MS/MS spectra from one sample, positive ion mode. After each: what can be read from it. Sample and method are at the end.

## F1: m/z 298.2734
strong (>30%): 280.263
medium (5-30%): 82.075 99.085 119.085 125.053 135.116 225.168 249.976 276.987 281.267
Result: Fragment formulas: 280.263 C18H34NO+, 135.116 C10H15+, 119.085 C9H11+. The ion is C18H36NO2+. (p = 0.99). Elutes at 401 s.

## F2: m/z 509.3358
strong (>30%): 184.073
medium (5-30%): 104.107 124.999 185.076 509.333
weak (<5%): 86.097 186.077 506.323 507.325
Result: The ion is C24H50N2O7P+. (p = 0.95). Elutes at 431 s.
Possible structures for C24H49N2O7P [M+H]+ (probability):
CCCCCCCCCCCCCCCC(=O)NC(COP(=O)([O-])OCC[N+](C)(C)C)C(=O)O 14%
none of these 86%

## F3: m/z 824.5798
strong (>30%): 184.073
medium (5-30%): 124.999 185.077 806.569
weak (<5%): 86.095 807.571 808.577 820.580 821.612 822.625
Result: Fragment formulas: 806.569 C46H81NO8P+, 124.999 C2H6O4P+. [M+H]+ of PC 38:5;O, C46H82NO9P. (p = 0.90). Elutes at 718 s.

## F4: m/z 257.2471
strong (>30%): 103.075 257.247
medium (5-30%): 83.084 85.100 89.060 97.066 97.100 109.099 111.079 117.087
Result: Fragments: 103.075 C5H11O2+, 97.100 C7H13+, 83.084 C6H11+. The ion is C16H33O2+. (p = 1.00). Elutes at 628 s.
Possible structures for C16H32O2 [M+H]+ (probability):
Methyl pentadecanoate, CCCCCCCCCCCCCCC(=O)OC 25%
Palmitic acid, CCCCCCCCCCCCCCCC(=O)O 6%
Ethyl myristate, CCCCCCCCCCCCCC(=O)OCC 6%
none of these 63%

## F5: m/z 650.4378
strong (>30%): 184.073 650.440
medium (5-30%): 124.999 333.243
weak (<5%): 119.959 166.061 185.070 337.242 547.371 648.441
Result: The ion is C33H65NO9P+. Likely class: Glycerophospholipids. (p = 0.99). Elutes at 552 s.

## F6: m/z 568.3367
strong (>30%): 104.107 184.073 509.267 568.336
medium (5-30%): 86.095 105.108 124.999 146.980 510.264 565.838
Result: Assigned ions: 104.107 C5H14NO+, 86.095 C5H12N+. The ion is C28H52NNaO7P+. Likely class: Glycerophospholipids. (p = 0.92). Elutes at 473 s.

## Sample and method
Sample origin: Homo sapiens
Acquired on: maXis 4G
Preparation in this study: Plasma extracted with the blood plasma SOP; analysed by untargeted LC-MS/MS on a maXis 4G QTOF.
Material: blood plasma
Clinical group: healthy
Data set: Nobel twin study blood plasma
Keywords: blood, serum, twins, NAFLD, Cirrhosis
MassIVE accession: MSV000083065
